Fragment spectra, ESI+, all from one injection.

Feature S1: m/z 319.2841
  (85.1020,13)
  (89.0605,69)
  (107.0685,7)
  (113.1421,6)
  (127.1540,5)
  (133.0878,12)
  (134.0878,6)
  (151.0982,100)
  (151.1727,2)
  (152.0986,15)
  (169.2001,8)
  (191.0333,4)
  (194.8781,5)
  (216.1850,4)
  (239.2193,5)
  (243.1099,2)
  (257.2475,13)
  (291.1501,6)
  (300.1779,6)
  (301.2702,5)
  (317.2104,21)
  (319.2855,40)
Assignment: Ion C18H39O4+, likely [M+H]+ of C18H38O4; structure open. Likely class: Organooxygen compounds. It comes off at 6.0 min.
Assigned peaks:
  85.1020 C6H13+
  107.0685 C4H11O3+
  151.0982 C6H15O4+
  257.2475 C16H33O2+ (loss of C2H6O2)
  319.2855 C18H39O4+ (precursor)
Chance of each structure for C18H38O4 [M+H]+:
  30% Triethylene Glycol Monododecyl Ether, CCCCCCCCCCCCOCCOCCOCCO
  70% other

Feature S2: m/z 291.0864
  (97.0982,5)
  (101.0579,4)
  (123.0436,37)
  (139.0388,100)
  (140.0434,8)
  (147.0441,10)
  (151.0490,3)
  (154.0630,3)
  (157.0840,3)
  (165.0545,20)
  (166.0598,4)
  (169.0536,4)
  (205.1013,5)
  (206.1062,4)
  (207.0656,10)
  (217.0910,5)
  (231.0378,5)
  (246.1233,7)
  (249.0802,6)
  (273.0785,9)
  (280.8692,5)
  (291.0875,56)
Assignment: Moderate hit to epicatechin, Oc1cc(O)c2c(c1)OC(c1ccc(O)c(O)c1)C(O)C2; C15H14O6 as [M+H]+. The formula is firmer than the structure. Alternative with the same formula: 3`,4,4`,5,7-Pentahydroxyflavan (Oc1cc(O)c2c(c1)OC(c1ccc(O)c(O)c1)CC2O). It comes off at 1.9 min.
Assigned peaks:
  123.0436 C7H7O2+
  139.0388 C7H7O3+
  147.0441 C9H7O2+
  165.0545 C9H9O3+
  207.0656 C11H11O4+ (loss of C4H4O2)
  273.0785 C15H13O5+ (loss of H2O)
  291.0875 C15H15O6+ (precursor)

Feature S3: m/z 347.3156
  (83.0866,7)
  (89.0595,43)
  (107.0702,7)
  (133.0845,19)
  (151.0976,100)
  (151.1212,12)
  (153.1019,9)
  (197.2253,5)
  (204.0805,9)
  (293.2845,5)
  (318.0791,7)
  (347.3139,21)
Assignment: The ion is C20H43O4+. Possibly formed in the source. It comes off at 6.9 min.
Assigned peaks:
  83.0866 C6H11+
  107.0702 C4H11O3+
  151.0976 C6H15O4+
  197.2253 C14H29+
  293.2845 C20H37O+ (loss of 3 H2O)
  347.3139 C20H43O4+ (precursor)

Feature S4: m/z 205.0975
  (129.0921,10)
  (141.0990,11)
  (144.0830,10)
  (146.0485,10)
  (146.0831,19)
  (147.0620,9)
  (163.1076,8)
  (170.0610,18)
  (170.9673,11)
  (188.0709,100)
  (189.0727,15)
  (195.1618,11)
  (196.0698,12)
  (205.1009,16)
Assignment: The ion is C11H13N2O2+. It comes off at 1.4 min.
Assigned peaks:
  170.0610 C11H8NO+ (loss of H2O + NH3)
  188.0709 C11H10NO2+ (loss of NH3)

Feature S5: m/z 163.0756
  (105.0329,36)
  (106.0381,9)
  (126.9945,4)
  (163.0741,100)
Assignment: The ion is C10H11O2+. Possibly formed in the source. It comes off at 4.1 min.
Assigned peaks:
  105.0329 C7H5O+ (loss of C3H6O)
  163.0741 C10H11O2+ (precursor)

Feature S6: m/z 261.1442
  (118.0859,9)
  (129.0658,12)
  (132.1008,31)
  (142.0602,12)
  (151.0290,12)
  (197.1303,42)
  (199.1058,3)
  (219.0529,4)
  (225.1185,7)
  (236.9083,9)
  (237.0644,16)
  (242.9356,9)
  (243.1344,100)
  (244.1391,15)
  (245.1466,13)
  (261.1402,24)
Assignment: Ion C11H21N2O5+, likely [M+H]+ of C11H20N2O5; structure open. Likely class: Carboxylic acids and derivatives. It comes off at 0.9 min.
Assigned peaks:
  118.0859 C5H12NO2+
  129.0658 C5H9N2O2+
  132.1008 C6H14NO2+
  197.1303 C10H17N2O2+ (loss of CH2O2 + H2O)
  243.1344 C11H19N2O4+ (loss of H2O)
Chance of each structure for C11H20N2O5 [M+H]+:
  34% Glu-Leu, CC(C)CC(NC(=O)C(N)CCC(=O)O)C(=O)O
  5% glutamylisoleucine, CCC(C)C(NC(=O)C(N)CCC(=O)O)C(=O)O
  61% other

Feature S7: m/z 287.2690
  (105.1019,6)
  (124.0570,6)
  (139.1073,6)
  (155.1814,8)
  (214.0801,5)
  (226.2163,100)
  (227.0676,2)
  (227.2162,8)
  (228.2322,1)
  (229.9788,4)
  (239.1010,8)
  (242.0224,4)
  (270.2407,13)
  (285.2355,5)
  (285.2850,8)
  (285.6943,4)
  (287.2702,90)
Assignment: Ion C16H35N2O2+, likely [M+H]+ of C16H34N2O2; structure open. It comes off at 4.5 min.
Assigned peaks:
  105.1019 C4H13N2O+
  155.1814 C11H23+
  226.2163 C14H28NO+ (loss of C2H7NO)
  270.2407 C16H32NO2+ (loss of NH3)
  287.2702 C16H35N2O2+ (precursor)
Chance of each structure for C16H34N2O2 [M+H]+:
  39% N-[2-(2-hydroxyethylamino)ethyl]dodecanamide, CCCCCCCCCCCC(=O)NCCNCCO
  61% other

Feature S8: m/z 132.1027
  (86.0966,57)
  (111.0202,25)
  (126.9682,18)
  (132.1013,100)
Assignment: Ion C6H14NO2+, likely [M+H]+ of C6H13NO2; structure open. It comes off at 8.4 min.
Assigned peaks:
  86.0966 C5H12N+ (loss of CH2O2)
  132.1013 C6H14NO2+ (precursor)
Chance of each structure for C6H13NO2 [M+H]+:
  30% Isoleucine, CCC(C)C(N)C(=O)O
  5% Leucine, CC(C)CC(N)C(=O)O
  65% other

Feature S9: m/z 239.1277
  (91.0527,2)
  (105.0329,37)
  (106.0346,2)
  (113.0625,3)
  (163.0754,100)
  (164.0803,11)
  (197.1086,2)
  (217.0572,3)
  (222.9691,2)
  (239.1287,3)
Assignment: Ion C13H19O4+, likely [M+H]+ of C13H18O4; structure open. Likely class: Benzene and substituted derivatives. It comes off at 4.0 min.
Assigned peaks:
  105.0329 C7H5O+
  163.0754 C10H11O2+ (loss of C3H8O2)
  239.1287 C13H19O4+ (precursor)
Chance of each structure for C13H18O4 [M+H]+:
  30% 1-(2-hydroxypropoxy)propan-2-yl benzoate, CC(O)COCC(C)OC(=O)c1ccccc1
  12% 3-(3-hydroxypropoxy)propyl benzoate, O=C(OCCCOCCCO)c1ccccc1
  6% 2-(2-hydroxypropoxy)propyl benzoate, CC(O)COC(C)COC(=O)c1ccccc1
  6% 1-(1-hydroxypropan-2-yloxy)propan-2-yl benzoate, CC(CO)OCC(C)OC(=O)c1ccccc1
  3% 2-(1-hydroxypropan-2-yloxy)propyl benzoate, CC(CO)OC(C)COC(=O)c1ccccc1
  43% other

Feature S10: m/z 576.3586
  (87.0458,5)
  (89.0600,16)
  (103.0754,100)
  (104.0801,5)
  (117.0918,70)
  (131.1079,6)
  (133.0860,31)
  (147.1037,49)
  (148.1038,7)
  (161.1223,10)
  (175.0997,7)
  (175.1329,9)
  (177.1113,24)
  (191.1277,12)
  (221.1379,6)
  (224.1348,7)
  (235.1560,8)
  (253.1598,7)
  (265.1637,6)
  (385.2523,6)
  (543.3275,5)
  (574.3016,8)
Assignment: The ion is C25H54NO13+. It comes off at 4.7 min.
Assigned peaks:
  87.0458 C4H7O2+
  89.0600 C4H9O2+
  103.0754 C5H11O2+
  117.0918 C6H13O2+
  131.1079 C7H15O2+
  133.0860 C6H13O3+
  175.1329 C9H19O3+
  177.1113 C8H17O4+
  191.1277 C9H19O4+
  221.1379 C10H21O5+
  235.1560 C11H23O5+
  253.1598 C18H21O+
  265.1637 C12H25O6+

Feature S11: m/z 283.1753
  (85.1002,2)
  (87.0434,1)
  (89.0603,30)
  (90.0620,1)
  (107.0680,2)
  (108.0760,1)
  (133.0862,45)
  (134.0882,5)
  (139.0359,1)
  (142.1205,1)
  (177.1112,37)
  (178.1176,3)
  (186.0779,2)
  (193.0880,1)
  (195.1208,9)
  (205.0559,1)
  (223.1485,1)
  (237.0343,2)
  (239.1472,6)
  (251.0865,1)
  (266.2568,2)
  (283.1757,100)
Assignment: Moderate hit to Hexaethylene glycol, OCCOCCOCCOCCOCCOCCO; C12H26O7 as [M+H]+. The formula is firmer than the structure. (Organic oxygen compounds / Organooxygen compounds). It comes off at 2.1 min.
Assigned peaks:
  87.0434 C4H7O2+
  89.0603 C4H9O2+
  133.0862 C6H13O3+
  177.1112 C8H17O4+
  195.1208 C8H19O5+ (loss of C4H8O2)
  239.1472 C10H23O6+ (loss of C2H4O)
  283.1757 C12H27O7+ (precursor)

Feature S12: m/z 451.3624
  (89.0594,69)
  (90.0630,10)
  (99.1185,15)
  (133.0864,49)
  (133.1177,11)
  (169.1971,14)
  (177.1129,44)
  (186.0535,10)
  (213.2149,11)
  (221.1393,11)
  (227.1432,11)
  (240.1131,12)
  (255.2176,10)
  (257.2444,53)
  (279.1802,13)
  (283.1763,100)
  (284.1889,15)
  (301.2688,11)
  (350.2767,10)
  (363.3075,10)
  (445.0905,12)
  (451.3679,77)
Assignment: Ion C24H51O7+, likely [M+H]+ of C24H50O7; structure open. Likely class: Organooxygen compounds. It comes off at 6.3 min.
Assigned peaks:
  99.1185 C7H15+
  169.1971 C12H25+
  279.1802 C13H27O6+
  283.1763 C12H27O7+
  363.3075 C20H43O5+ (loss of C4H8O2)
  451.3679 C24H51O7+ (precursor)
Chance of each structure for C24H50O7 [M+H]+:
  38% Hexaethylene glycol monododecyl ether, CCCCCCCCCCCCOCCOCCOCCOCCOCCOCCO
  5% CCCCCCCCOCCOCCOCCOCCOCCOCCCCCCO
  5% CCCCCCCOCCOCCOCCOCCOCCOCCOCCCCC
  52% other

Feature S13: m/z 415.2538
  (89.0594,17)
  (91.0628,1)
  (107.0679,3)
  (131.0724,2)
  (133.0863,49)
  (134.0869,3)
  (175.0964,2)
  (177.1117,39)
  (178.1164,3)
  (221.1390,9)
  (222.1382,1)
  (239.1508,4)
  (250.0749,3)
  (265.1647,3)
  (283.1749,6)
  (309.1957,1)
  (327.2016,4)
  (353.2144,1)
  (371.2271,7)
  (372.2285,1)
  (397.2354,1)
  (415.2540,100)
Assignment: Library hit: Nonaethylene glycol; C18H38O10; [M+H]+; OCCOCCOCCOCCOCCOCCOCCOCCOCCO. Class: Organic oxygen compounds / Organooxygen compounds. It comes off at 2.6 min.
Assigned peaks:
  89.0594 C4H9O2+ (*CCOCCO)
  133.0863 C6H13O3+ (*CCOCCOCCO)
  175.0964 C8H15O4+
  177.1117 C8H17O4+ (*CCOCCOCCOCCO)
  221.1390 C10H21O5+ (*CCOCCOCCOCCOCCO)
  239.1508 C10H23O6+ (*OCCOCCOCCOCCOCCO)
  265.1647 C12H25O6+ (*CCOCCOCCOCCOCCOCCO)
  283.1749 C12H27O7+ (*OCCOCCOCCOCCOCCOCCO)
  327.2016 C14H31O8+ (*OCCOCCOCCOCCOCCOCCOCCO)
  353.2144 C16H33O8+ (*CCOCCOCCOCCOCCOCCOCCOCCO)
  371.2271 C16H35O9+ (loss of C2H4O)
  415.2540 C18H39O10+ (precursor)

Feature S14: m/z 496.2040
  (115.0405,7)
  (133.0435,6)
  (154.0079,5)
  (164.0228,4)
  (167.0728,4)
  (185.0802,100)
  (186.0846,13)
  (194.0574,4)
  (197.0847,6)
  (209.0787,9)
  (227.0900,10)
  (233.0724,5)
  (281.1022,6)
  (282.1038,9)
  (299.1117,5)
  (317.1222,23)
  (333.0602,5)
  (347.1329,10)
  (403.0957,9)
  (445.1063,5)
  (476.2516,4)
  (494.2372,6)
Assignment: Ion C20H34NO13+, likely [M+NH4]+ of C20H30O13; structure open. It comes off at 2.3 min.
Assigned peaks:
  115.0405 C5H7O3+
  185.0802 C9H13O4+
  209.0787 C11H13O4+
  227.0900 C11H15O5+
  299.1117 C14H19O7+
  317.1222 C14H21O8+
  347.1329 C15H23O9+
Chance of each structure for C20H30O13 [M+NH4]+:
  10% COc1cc(OC2OC(COC3OCC(O)C(O)C3O)C(O)C(O)C2O)cc(OC)c1OC
  4% Kelampayoside A, COc1cc(OC2OC(COC3OCC(O)(CO)C3O)C(O)C(O)C2O)cc(OC)c1OC
  86% other

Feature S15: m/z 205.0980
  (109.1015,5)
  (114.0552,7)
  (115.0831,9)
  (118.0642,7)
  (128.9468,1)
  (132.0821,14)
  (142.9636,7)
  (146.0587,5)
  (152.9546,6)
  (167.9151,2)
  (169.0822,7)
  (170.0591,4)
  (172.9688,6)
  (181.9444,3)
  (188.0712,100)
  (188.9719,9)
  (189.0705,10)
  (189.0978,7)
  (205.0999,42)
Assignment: Ion C11H13N2O2+, likely [M+H]+ of C11H12N2O2; structure open. It comes off at 1.0 min.
Assigned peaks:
  109.1015 C8H13+ (loss of C3N2O2)
  114.0552 C5H8NO2+ (loss of C6H5N)
  118.0642 C8H8N+ (loss of C3H5NO2)
  132.0821 C9H10N+ (loss of C2H3NO2)
  146.0587 C9H8NO+ (loss of C2H5NO)
  170.0591 C11H8NO+ (loss of H2O + NH3)
  188.0712 C11H10NO2+ (loss of NH3)
Chance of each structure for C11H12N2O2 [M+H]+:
  14% 2-(1H-indol-3-ylmethylamino)acetic acid, O=C(O)CNCc1c[nH]c2ccccc12
  13% Tryptophan, NC(Cc1c[nH]c2ccccc12)C(=O)O
  8% Isotryptophan, NC(Cc1cc2ccccc2[nH]1)C(=O)O
  65% other

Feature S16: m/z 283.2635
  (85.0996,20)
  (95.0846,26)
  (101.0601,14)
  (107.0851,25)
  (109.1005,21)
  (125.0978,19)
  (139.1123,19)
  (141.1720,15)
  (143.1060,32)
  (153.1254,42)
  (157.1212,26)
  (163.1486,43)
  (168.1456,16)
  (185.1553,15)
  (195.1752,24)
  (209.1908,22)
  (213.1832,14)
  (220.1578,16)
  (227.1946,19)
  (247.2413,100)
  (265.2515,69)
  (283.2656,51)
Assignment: The ion is C18H35O2+. It comes off at 7.7 min.
Assigned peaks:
  85.0996 C6H13+
  95.0846 C7H11+
  101.0601 C5H9O2+
  107.0851 C8H11+
  109.1005 C8H13+
  125.0978 C8H13O+
  139.1123 C9H15O+
  143.1060 C8H15O2+
  157.1212 C9H17O2+
  185.1553 C11H21O2+ (loss of C7H14)
  195.1752 C13H23O+ (loss of C5H12O)
  209.1908 C14H25O+ (loss of C4H10O)
  213.1832 C13H25O2+ (loss of C5H10)
  247.2413 C18H31+ (loss of 2 H2O)
  265.2515 C18H33O+ (loss of H2O)
  283.2656 C18H35O2+ (precursor)

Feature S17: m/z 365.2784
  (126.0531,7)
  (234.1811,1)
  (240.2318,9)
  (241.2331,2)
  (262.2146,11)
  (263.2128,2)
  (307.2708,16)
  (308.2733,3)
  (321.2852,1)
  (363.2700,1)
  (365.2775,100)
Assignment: Lauramidopropyl betaine, CCCCCCCCCCCC(=O)NCCC[N+](C)(C)CC(=O)[O-] or a close isomer (C19H38N2O3, [M+Na]+). It comes off at 4.6 min.
Assigned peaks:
  126.0531 C4H9NNaO2+
  234.1811 C13H25NNaO+
  240.2318 C15H30NO+
  263.2128 C16H27N2O+
  307.2708 C17H36N2NaO+ (loss of C2H2O2)
  321.2852 C18H38N2NaO+ (loss of CO2)
  365.2775 C19H38N2NaO3+ (precursor)
Chance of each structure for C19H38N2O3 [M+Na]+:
  92% Lauramidopropyl betaine, CCCCCCCCCCCC(=O)NCCC[N+](C)(C)CC(=O)[O-]
  8% other

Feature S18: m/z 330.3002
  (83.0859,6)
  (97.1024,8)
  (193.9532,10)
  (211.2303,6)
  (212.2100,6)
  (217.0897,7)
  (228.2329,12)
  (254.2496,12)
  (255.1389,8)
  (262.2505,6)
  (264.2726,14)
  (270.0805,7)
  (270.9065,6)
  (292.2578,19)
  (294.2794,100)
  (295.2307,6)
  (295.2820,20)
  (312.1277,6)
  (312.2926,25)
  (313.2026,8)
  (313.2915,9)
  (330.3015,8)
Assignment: The ion is C19H40NO3+. It comes off at 5.2 min.
Assigned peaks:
  83.0859 C6H11+
  97.1024 C7H13+
  228.2329 C14H30NO+
  254.2496 C16H32NO+ (loss of C3H8O2)
  262.2505 C18H32N+ (loss of CH8O3)
  294.2794 C19H36NO+ (loss of 2 H2O)
  312.2926 C19H38NO2+ (loss of H2O)
  330.3015 C19H40NO3+ (precursor)

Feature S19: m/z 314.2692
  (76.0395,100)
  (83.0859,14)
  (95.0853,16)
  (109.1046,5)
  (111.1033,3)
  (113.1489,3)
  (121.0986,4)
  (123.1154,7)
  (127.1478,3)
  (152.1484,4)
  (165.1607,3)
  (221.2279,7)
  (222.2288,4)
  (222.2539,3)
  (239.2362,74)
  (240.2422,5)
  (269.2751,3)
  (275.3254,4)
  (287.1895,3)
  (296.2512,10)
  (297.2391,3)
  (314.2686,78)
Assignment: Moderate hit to N-palmitoylglycine, C(C)CCCCCCCCCCCCCC(=O)NCC(=O)O; C18H35NO3 as [M+H]+. The formula is firmer than the structure. The spectrum does not place double bonds or branches. It comes off at 6.8 min.
Assigned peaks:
  76.0395 C2H6NO2+
  83.0859 C6H11+
  95.0853 C7H11+
  123.1154 C9H15+
  221.2279 C16H29+ (loss of C2H7NO3)
  239.2362 C16H31O+ (loss of C2H5NO2)
  314.2686 C18H36NO3+ (precursor)

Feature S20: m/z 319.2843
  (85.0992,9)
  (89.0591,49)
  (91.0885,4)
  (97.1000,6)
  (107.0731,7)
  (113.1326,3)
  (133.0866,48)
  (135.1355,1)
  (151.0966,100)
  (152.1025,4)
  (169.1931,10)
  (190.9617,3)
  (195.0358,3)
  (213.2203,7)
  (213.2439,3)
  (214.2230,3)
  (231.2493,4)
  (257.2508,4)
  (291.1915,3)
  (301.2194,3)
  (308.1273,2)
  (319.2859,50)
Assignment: Putatively Triethylene Glycol Monododecyl Ether (C18H38O4, [M+H]+): CCCCCCCCCCCCOCCOCCOCCO Chain isomers are possible. It comes off at 6.0 min.
Assigned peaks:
  97.1000 C7H13+
  113.1326 C8H17+
  151.0966 C6H15O4+
  319.2859 C18H39O4+ (precursor)

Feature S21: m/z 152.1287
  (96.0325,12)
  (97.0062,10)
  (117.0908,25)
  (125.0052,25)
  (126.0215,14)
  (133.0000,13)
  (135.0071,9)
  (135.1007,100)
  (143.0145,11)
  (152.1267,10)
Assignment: Ion C6H18NO3+, likely [M+NH4]+ of C6H14O3; structure open. Likely class: Organooxygen compounds. It comes off at 0.9 min.
Assigned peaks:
  117.0908 C6H13O2+ (loss of H2O + NH3)
  135.1007 C6H15O3+ (loss of NH3)
  152.1267 C6H18NO3+ (precursor)
Chance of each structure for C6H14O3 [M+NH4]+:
  5% 1,1'-oxydi-2-propanol, CC(O)COCC(C)O
  5% 2-(2-Ethoxyethoxy)ethanol, CCOCCOCCO
  90% other

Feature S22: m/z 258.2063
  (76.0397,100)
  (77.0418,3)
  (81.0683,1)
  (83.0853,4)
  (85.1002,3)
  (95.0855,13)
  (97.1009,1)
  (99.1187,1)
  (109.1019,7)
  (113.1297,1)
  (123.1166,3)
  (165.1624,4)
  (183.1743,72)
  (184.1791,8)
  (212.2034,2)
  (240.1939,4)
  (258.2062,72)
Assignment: Formula C14H27NO3, ion [M+H]+. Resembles N-Lauroylglycine (CCCCCCCCCCCC(=O)NCC(=O)O) but not peak for peak; possibly an isomer. Branching and double-bond position are not determined by this spectrum. It comes off at 5.4 min.
Assigned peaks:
  76.0397 C2H6NO2+
  81.0683 C6H9+
  83.0853 C6H11+
  85.1002 C6H13+
  95.0855 C7H11+
  109.1019 C8H13+
  123.1166 C9H15+
  183.1743 C12H23O+ (loss of C2H5NO2)
  258.2062 C14H28NO3+ (precursor)

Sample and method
Organism or sample type: Homo sapiens
MS platform: maXis
Material: facial skin swab
Clinical group: healthy
Method: C18 reverse phase, ESI positive, maXis
Extract: ethanol-water 1:1
Study: Shiseido skin samples
MassIVE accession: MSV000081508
